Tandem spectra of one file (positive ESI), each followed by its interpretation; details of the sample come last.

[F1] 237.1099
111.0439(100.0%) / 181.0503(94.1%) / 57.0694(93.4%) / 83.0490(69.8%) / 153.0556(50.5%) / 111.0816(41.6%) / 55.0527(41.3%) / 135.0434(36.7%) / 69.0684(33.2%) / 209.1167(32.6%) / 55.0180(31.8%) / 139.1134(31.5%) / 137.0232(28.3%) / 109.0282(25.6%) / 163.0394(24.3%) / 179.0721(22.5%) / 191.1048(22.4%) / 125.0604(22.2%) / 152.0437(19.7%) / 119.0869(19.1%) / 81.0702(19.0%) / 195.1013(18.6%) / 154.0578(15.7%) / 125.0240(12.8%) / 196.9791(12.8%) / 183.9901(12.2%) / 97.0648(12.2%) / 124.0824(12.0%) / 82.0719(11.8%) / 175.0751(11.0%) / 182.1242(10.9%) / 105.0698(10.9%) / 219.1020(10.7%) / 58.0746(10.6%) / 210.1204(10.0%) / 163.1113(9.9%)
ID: Ion formula C13H17O4+; adduct and structure open. It comes off at 9.9 min.

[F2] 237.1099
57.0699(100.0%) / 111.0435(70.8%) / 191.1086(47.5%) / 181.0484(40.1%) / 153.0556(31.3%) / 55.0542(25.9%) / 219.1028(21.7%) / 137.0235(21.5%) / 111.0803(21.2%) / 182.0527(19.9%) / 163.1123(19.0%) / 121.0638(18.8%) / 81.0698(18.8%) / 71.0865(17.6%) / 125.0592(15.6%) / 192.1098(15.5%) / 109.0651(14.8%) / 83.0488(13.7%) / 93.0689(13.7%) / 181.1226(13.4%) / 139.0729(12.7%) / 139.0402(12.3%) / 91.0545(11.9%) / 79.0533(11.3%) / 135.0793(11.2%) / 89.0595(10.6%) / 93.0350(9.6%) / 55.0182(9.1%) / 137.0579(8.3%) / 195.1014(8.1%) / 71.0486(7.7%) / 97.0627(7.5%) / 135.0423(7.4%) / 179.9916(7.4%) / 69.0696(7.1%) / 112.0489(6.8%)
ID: Ion formula C13H17O4+; adduct and structure open. It comes off at 9.9 min.
Possible structures for C13H16O4 [M+H]+ (probability): COc1cc2c(cc1OC)C(=O)CC(C)(C)O2: 14%; other: 86%

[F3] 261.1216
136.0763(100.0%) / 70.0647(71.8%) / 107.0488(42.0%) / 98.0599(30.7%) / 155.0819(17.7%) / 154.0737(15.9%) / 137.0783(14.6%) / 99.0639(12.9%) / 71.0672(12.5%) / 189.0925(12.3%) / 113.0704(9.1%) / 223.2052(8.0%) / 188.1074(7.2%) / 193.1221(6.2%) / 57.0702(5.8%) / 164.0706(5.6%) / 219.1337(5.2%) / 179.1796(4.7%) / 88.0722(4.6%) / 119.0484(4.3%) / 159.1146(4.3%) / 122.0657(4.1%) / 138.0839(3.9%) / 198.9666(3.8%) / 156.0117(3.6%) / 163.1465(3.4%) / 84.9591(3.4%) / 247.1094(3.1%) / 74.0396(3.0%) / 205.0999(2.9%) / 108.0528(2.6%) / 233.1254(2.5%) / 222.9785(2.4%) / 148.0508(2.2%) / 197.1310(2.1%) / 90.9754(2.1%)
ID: Tentative: cyclo(tyrosyl-prolyl) (C14H16N2O3, [M+H]+), O=C1C(Cc2ccc(O)cc2)N=C(O)C2CCCN12, or a close isomer. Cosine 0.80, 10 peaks. It comes off at 10.0 min.

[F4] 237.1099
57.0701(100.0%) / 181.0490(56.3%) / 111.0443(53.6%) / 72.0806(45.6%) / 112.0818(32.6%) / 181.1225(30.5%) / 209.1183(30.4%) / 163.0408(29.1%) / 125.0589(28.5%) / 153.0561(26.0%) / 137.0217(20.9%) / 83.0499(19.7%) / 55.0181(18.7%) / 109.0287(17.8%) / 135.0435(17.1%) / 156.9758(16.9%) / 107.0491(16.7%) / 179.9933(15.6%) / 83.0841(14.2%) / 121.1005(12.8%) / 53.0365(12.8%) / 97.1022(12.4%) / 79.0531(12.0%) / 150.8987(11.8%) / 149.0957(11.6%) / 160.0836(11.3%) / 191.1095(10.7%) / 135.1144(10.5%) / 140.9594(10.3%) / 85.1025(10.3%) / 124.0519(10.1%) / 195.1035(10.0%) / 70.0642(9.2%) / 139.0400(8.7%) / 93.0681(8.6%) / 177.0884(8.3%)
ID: Main product ions: 181.0490 C9H9O4+, 57.0701 C4H9+. Ion formula C13H17O4+; adduct and structure open. It comes off at 10.5 min.
Possible structures for C13H16O4 [M+H]+ (probability): COc1cc2c(cc1OC)C(=O)CC(C)(C)O2: 14%; other: 86%

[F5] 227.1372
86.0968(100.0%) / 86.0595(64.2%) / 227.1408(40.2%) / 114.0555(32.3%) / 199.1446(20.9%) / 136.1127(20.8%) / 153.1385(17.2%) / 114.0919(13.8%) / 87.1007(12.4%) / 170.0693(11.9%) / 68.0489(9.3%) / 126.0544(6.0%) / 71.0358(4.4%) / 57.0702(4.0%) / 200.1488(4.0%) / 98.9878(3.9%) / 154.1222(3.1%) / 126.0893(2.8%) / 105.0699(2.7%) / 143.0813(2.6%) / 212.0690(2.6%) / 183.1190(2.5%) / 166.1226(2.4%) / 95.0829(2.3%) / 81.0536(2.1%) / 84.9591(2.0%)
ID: Characteristic ions: 86.0968 leucine/isoleucine immonium. C11H18N2O3, [M+H]+: cyclo(L-Leu-L-4-Hyp) or an isomer (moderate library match). C1C(O)CN2C(=O)C(CC(C)C)NC(=O)C12. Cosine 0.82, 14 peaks. It comes off at 10.5 min.

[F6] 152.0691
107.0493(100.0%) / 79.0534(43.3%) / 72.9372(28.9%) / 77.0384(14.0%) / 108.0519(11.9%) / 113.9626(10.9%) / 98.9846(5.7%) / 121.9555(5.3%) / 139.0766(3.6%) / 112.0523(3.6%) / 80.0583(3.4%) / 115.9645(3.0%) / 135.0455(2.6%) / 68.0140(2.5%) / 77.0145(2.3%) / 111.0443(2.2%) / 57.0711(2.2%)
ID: Ion formula C8H10NO2+; adduct and structure open. It comes off at 10.5 min.

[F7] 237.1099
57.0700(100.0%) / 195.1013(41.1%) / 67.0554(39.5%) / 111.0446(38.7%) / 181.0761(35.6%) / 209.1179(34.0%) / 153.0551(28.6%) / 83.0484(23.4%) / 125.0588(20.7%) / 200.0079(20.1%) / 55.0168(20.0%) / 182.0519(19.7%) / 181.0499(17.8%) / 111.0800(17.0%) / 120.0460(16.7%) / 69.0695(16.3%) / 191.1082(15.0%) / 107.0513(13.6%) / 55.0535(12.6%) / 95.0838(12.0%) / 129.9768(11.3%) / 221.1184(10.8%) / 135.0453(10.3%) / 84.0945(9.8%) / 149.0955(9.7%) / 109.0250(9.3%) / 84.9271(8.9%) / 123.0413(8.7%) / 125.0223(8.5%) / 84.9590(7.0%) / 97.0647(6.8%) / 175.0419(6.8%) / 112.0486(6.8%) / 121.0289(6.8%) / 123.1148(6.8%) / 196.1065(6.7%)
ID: Fragment formulas: 209.1179 C12H17O3+, 195.1013 C11H15O3+, 111.0446 C6H7O2+, 57.0700 C4H9+. Ion formula C13H17O4+; adduct and structure open. It comes off at 11.2 min.

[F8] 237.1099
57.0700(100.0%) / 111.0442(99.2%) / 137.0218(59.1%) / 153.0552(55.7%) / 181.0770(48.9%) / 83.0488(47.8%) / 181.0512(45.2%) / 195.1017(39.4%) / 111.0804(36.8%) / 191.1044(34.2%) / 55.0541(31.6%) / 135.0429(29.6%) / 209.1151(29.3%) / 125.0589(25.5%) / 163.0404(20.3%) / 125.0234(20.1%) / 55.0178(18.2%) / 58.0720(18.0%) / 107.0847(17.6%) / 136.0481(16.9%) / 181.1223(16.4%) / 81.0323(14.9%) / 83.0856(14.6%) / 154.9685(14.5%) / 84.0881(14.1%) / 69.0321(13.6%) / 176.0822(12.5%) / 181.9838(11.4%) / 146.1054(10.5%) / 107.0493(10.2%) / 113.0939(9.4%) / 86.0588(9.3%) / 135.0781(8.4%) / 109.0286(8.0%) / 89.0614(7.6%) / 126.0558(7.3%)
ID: Peaks explained: 153.0552 C8H9O3+, 111.0442 C6H7O2+, 83.0488 C5H7O+, 57.0700 C4H9+. Ion formula C13H17O4+; adduct and structure open. It comes off at 11.3 min.
Possible structures for C13H16O4 [M+H]+ (probability): COc1cc2c(cc1OC)C(=O)CC(C)(C)O2: 15%; other: 85%

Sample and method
Organism: Streptomyces sp.
Preparation in this study: Extracts of broth and mycelium from cultures in medium A and GYM, some with XAD resin; Agilent 6550 Q-TOF LC-MS; data converted to mzXML.
Sample: material: culture broth; strain: CBMAI 2043
Title: Endophytic Streptomyces sp. CBMAI 2043
